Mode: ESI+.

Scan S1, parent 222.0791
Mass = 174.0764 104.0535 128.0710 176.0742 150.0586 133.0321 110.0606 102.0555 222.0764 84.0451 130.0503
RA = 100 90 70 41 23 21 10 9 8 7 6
ion = [C7H12NO4+] [C4H10NS+] [C6H10NO2+] [C7H14NO2S+] [C5H12NO2S+] [C5H9O2S+] [C6H8NO+] [C4H8NO2+] - [C4H6NO+] [C5H8NO3+]
Identity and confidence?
Ion formula C8H16NO4S+; adduct and structure open. Confidence 1.00. Retention time: 151 s.

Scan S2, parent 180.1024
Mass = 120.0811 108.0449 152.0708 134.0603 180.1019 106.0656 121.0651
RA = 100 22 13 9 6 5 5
ion = [C8H10N+] [C6H6NO+] [C8H10NO2+] [C8H8NO+] [precursor] [C7H8N+] [C8H9O+]
Identity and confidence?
C10H14NO2+; most likely C10H13NO2 as [M+H]+. No structure assigned. Confidence 0.96. Retention time: 152 s.
Candidates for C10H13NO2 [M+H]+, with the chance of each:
6% N-[4-(2-hydroxyethyl)phenyl]acetamide, CC(=O)Nc1ccc(CCO)cc1
4% Methyl l-phenylalaninate, COC(=O)C(N)Cc1ccccc1
90% other

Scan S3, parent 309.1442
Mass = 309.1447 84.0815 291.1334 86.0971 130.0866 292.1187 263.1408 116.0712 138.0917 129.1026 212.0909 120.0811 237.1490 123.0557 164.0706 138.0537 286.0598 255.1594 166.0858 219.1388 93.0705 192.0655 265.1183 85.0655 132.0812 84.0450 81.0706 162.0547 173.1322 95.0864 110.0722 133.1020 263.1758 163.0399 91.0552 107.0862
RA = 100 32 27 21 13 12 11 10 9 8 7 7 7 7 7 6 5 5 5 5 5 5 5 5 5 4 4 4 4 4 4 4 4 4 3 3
ion = [precursor] [C5H10N+] [C15H19N2O4+] [C5H12N+] [C6H12NO2+] [C15H18NO5+] [C14H19N2O3+] [C5H10NO2+] [C8H12NO+] [C6H13N2O+] - [C8H10N+] [C14H21O3+] [C6H7N2O+] [C9H10NO2+] - - - [C9H12NO2+] [C14H19O2+] [C7H9+] [C10H10NO3+] [C13H17N2O4+] [C5H9O+] [C9H10N+] [C4H6NO+] [C6H9+] [C9H8NO2+] [C13H17+] [C7H11+] - [C10H13+] - [C9H7O3+] [C7H7+] [C8H11+]
What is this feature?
Best ion formula, uncertain: C15H21N2O5+. Confidence 0.65. Retention time: 153 s.

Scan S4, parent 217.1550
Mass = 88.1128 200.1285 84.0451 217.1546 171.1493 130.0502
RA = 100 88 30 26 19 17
ion = [C5H14N+] [C10H18NO3+] [C4H6NO+] [precursor] [C9H19N2O+] [C5H8NO3+]
Which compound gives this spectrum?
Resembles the [M+H]+ spectrum of Theanine (CCNC(=O)CCC(N)C(=O)O, m/z 175.1077); the precursor differs by +C3H6. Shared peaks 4, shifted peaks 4. Likely C10H20N2O3, observed as [M+H]+. The formula is firmer than the structure. Retention time: 154 s.

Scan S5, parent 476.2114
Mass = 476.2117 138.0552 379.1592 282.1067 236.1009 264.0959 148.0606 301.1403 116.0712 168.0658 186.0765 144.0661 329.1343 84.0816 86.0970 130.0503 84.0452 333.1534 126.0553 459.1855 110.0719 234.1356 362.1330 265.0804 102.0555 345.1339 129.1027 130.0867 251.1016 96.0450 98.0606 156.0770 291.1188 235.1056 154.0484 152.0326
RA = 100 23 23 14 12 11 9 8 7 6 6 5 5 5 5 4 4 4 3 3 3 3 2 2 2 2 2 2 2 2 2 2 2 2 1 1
ion = [precursor] [C7H8NO2+] [C15H24N4NaO6+] [C10H17N3NaO5+] [C9H15N3NaO3+] - - - [C5H10NO2+] [C8H10NO3+] [C8H12NO4+] [C6H10NO3+] - [C5H10N+] [C5H12N+] [C5H8NO3+] [C4H6NO+] [C14H22N4NaO4+] [C6H8NO2+] [C20H28N4NaO7+] [C5H8N3+] [C11H16N5O+] [C15H21N3NaO6+] [C10H14N2NaO5+] [C4H8NO2+] - [C6H13N2O+] [C6H12NO2+] [C10H16N2NaO4+] [C5H6NO+] [C5H8NO+] [C6H10N3O2+] [C11H19N2O7+] [C10H16N2NaO3+] [C5H9NNaO3+] [C5H7NNaO3+]
Which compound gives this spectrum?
C20H31N5NaO7+; most likely C20H31N5O7 as [M+Na]+. No structure assigned. Likely class: Polypeptides. Confidence 0.99. Retention time: 155 s.

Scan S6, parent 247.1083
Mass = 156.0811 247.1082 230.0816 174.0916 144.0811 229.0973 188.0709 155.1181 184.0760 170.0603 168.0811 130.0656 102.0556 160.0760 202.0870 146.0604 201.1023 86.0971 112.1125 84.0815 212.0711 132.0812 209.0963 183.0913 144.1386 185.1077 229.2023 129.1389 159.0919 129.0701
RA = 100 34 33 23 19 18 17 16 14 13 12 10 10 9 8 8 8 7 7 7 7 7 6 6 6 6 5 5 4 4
ion = [C11H10N+] [precursor] [C13H12NO3+] [C11H12NO+] [C10H10N+] [C13H13N2O2+] [C11H10NO2+] - [C12H10NO+] [C11H8NO+] [C12H10N+] [C9H8N+] [C4H8NO2+] [C10H10NO+] [C12H12NO2+] [C9H8NO+] [C12H13N2O+] - - [C5H10N+] [C13H10NO2+] [C9H10N+] - [C12H11N2+] - [C12H13N2+] - - [C10H11N2+] [C10H9+]
What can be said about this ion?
C13H15N2O3+; most likely C13H14N2O3 as [M+H]+. No structure assigned. Confidence 0.92. Retention time: 155 s.
Candidates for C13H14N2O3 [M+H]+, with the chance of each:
43% O=C(O)C1Cc2c([nH]c3ccccc23)C(CO)N1
4% 2-amino-5-(1H-indol-3-yl)-4-oxopentanoic acid, NC(CC(=O)Cc1c[nH]c2ccccc12)C(=O)O
53% other

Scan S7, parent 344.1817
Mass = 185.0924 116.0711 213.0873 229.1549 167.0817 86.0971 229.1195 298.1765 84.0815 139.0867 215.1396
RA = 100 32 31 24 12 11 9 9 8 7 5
ion = [C8H13N2O3+] [C5H10NO2+] [C9H13N2O4+] [C11H21N2O3+] [C8H11N2O2+] [C5H12N+] [C10H17N2O4+] [C14H24N3O4+] [C5H10N+] [C7H11N2O+] [C10H19N2O3+]
What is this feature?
C15H26N3O6+; most likely C15H25N3O6 as [M+H]+. No structure assigned. Confidence 0.91. Retention time: 157 s.

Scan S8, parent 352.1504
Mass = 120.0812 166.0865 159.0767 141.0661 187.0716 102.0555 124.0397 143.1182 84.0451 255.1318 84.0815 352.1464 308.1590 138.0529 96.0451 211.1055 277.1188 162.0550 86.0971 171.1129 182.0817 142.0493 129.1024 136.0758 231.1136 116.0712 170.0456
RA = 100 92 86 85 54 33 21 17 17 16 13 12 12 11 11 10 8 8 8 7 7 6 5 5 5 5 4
ion = [C8H10N+] [C9H12NO2+] [C6H11N2O3+] [C6H9N2O2+] [C7H11N2O4+] [C4H8NO2+] [C6H6NO2+] [C7H15N2O+] [C4H6NO+] - [C5H10N+] - - - [C5H6NO+] - - - [C5H12N+] [C8H15N2O2+] - - [C6H13N2O+] [C8H10NO+] - [C5H10NO2+] -
Identity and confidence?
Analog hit: Glu-Val-Phe | CC(C)C(NC(=O)C(N)CCC(=O)O)C(=O)NC(Cc1ccccc1)C(=O)O | [M+H]+ | delta -42.0470 | -C3H6. (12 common, 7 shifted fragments) Likely C16H21N3O6, observed as [M+H]+. The scaffold is a hypothesis. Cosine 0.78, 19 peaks. Retention time: 157 s.

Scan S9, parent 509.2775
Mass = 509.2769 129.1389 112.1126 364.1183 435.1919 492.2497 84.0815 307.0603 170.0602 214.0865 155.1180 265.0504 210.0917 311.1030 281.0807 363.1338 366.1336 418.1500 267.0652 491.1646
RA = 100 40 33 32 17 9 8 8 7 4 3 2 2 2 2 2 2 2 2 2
ion = [precursor] [C7H17N2+] [C7H14N+] [C21H18NO5+] [C25H27N2O5+] [C28H34N3O5+] [C5H10N+] [C18H11O5+] [C11H8NO+] [C13H12NO2+] [C8H15N2O+] - [C14H12NO+] [C17H15N2O4+] [C17H13O4+] [C21H19N2O4+] [C21H20NO5+] - [C16H11O4+] -
Annotation?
C28H37N4O5+; most likely C28H36N4O5 as [M+H]+. No structure assigned. Confidence 0.96. Retention time: 159 s.

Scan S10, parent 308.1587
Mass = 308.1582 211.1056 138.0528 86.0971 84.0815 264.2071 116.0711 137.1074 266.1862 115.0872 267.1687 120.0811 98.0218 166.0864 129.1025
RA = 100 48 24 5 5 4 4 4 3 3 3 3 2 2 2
ion = [precursor] [C8H16N2NaO3+] [C5H9NNaO2+] [C5H12N+] [C5H10N+] - [C5H10NO2+] [C8H13N2+] - [C5H11N2O+] - [C8H10N+] [C2H5NNaO2+] [C9H12NO2+] [C6H13N2O+]
Which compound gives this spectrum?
C13H23N3NaO4+; most likely C13H23N3O4 as [M+Na]+. No structure assigned. Confidence 0.90. Retention time: 160 s.

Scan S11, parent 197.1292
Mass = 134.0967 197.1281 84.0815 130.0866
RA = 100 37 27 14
ion = [C9H12N+] [precursor] [C5H10N+] [C6H12NO2+]
Best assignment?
Ion formula C10H17N2O2+; adduct and structure open. May be an in-source fragment. Confidence 1.00. Retention time: 160 s.

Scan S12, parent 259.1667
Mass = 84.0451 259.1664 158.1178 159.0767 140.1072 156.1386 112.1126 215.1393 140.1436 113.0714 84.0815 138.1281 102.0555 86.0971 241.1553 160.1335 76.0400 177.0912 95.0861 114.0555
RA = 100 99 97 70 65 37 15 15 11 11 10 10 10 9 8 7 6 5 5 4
ion = [C4H6NO+] [precursor] [C8H16NO2+] [C6H11N2O3+] [C8H14NO+] [C9H18NO+] [C7H14N+] [C10H19N2O3+] [C9H18N+] [C5H9N2O+] [C5H10N+] [C9H16N+] [C4H8NO2+] [C5H12N+] [C12H21N2O3+] [C8H18NO2+] [C2H6NO2+] [C11H13O2+] [C7H11+] [C5H8NO2+]
What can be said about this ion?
C12H23N2O4+; most likely C12H22N2O4 as [M+H]+. No structure assigned. Likely class: Carboxylic acids and derivatives. Confidence 0.92. Retention time: 161 s.

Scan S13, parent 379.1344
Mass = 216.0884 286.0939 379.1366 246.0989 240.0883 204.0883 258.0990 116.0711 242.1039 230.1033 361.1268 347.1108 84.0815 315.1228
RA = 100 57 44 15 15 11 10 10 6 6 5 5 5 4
ion = [C10H10N5O+] [C13H12N5O3+] [precursor] - - [C9H10N5O+] - [C5H10NO2+] - - [C15H17N6O5+] [C14H15N6O5+] [C5H10N+] -
Best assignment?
C15H19N6O6+; most likely C15H18N6O6 as [M+H]+. No structure assigned. Confidence 0.91. Retention time: 173 s.
Candidates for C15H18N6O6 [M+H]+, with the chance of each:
22% COC(=O)NC(C(=O)O)C(O)Cc1c(C)nc2n(C)c3nc[nH]c3c(=O)n12 (in silico)
78% other

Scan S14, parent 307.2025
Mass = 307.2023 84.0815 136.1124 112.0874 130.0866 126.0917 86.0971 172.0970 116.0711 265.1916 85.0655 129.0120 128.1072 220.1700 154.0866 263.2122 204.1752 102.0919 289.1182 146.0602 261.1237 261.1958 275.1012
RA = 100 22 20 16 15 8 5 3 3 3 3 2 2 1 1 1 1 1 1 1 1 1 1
ion = [precursor] [C5H10N+] [C9H14N+] - [C6H12NO2+] [C7H12NO+] [C5H12N+] [C8H14NO3+] [C5H10NO2+] [C15H25N2O2+] [C5H9O+] - [C7H14NO+] [C14H22NO+] [C8H12NO2+] [C16H27N2O+] [C14H22N+] [C5H12NO+] - [C9H8NO+] - [C16H25N2O+] -
Identity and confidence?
C17H27N2O3+; most likely C17H26N2O3 as [M+H]+. No structure assigned. Confidence 0.98. Retention time: 176 s.
Candidates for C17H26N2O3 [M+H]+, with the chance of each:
19% CC(=O)NC(CCCCNCCCc1ccccc1)C(=O)O (in silico)
81% other

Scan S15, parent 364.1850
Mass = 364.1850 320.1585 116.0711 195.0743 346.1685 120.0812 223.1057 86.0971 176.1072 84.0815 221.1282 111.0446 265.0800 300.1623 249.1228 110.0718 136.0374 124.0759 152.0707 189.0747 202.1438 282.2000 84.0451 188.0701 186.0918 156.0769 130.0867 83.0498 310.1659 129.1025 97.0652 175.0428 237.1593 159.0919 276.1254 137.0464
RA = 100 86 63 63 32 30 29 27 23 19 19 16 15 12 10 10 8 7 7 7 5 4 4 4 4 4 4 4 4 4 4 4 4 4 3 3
ion = [precursor] [C14H23N3NaO4+] [C5H10NO2+] [C7H12N2NaO3+] - [C8H10N+] [C9H16N2NaO3+] [C5H12N+] [C11H14NO+] [C5H10N+] [C12H17N2O2+] [C6H7O2+] [C10H14N2NaO5+] - - [C5H8N3+] [C5H7NNaO2+] [C7H10NO+] [C8H10NO2+] - [C10H20NO3+] - [C4H6NO+] [C11H10NO2+] [C12H12NO+] [C6H10N3O2+] [C6H12NO2+] [C5H7O+] [C16H24NO5+] [C6H13N2O+] [C6H9O+] - [C13H21N2O2+] [C10H11N2+] - -
Best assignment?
Ion formula C16H27N3NaO5+; adduct and structure open. Another ion of the same compound would help confirm this. Confidence 0.97. Retention time: 177 s.

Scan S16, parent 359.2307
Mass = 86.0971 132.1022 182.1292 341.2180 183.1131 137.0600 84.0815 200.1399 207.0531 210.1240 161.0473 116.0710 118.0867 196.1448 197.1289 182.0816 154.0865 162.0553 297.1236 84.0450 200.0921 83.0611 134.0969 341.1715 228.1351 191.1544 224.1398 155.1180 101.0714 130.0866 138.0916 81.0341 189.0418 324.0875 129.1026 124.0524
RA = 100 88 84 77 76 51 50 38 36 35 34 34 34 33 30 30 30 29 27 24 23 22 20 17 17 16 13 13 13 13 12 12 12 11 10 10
ion = [C5H12N+] [C6H14NO2+] [C9H16N3O+] [C16H29N4O4+] [C9H15N2O2+] [C8H9O2+] [C5H10N+] [C9H18N3O2+] - [C10H16N3O2+] [C9H7NO2+•] [C5H10NO2+] [C5H12NO2+] [C10H18N3O+] [C10H17N2O2+] [C9H12NO3+] [C8H12NO2+] [C9H8NO2+] - [C4H6NO+] [C9H14NO4+] [C4H7N2+] [C9H12N+] - [C10H18N3O3+] [C12H19N2+] [C11H18N3O2+] [C8H15N2O+] [C4H9N2O+] [C6H12NO2+] [C8H12NO+] [C5H5O+] - - [C6H13N2O+] [C7H8O2+•]
Best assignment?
C16H31N4O5+; most likely C16H30N4O5 as [M+H]+. No structure assigned. Confidence 0.99. Retention time: 177 s.

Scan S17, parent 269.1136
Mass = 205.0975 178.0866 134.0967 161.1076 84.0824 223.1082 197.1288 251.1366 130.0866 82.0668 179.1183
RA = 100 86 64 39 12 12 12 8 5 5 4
ion = [C11H13N2O2+] [C10H12NO2+] [C9H12N+] [C10H13N2+] - [C11H15N2O3+] [C10H17N2O2+] - [C6H12NO2+] - [C10H15N2O+]
Best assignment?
C12H17N2O5+; most likely C12H16N2O5 as [M+H]+. No structure assigned. Confidence 0.98. Retention time: 178 s.
Candidates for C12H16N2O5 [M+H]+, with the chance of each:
18% NC(CCCCn1c(C=O)ccc1C(=O)O)C(=O)O (in silico)
82% other

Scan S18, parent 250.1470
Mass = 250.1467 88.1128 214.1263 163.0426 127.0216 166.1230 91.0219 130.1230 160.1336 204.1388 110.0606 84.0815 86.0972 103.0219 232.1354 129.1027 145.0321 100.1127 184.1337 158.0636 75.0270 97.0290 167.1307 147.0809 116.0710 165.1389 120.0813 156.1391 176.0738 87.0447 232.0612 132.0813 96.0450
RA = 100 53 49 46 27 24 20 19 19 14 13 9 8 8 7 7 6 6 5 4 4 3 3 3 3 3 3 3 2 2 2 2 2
ion = [precursor] [C5H14N+] [C11H20NOS+] [C6H11O3S+] [C6H7OS+] [C10H16NO+] [C3H7OS+] [C7H16NO+] [C8H18NO2+] - [C6H8NO+] [C5H10N+] [C5H12N+] [C4H7OS+] - - - [C6H14N+] [C10H18NO2+] - [C3H7S+] [C5H5O2+] - - [C5H10NO2+] - [C8H10N+] [C9H18NO+] [C7H14NO2S+] [C4H7O2+] - [C9H10N+] [C5H6NO+]
What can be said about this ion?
Formula C11H23NO3S ([M+H]+), rings plus double bonds: 1. No structure assigned. Retention time: 180 s.

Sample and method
Sample origin: Mus musculus
Instrument: Q Exactive
Study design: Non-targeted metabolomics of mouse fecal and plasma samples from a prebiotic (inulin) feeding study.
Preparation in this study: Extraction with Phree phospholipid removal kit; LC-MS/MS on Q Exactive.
Extract: Phree phospholipid removal kit
Material: feces
Treatment: inulin prebiotic
Data set: Plasma and Fecal Samples
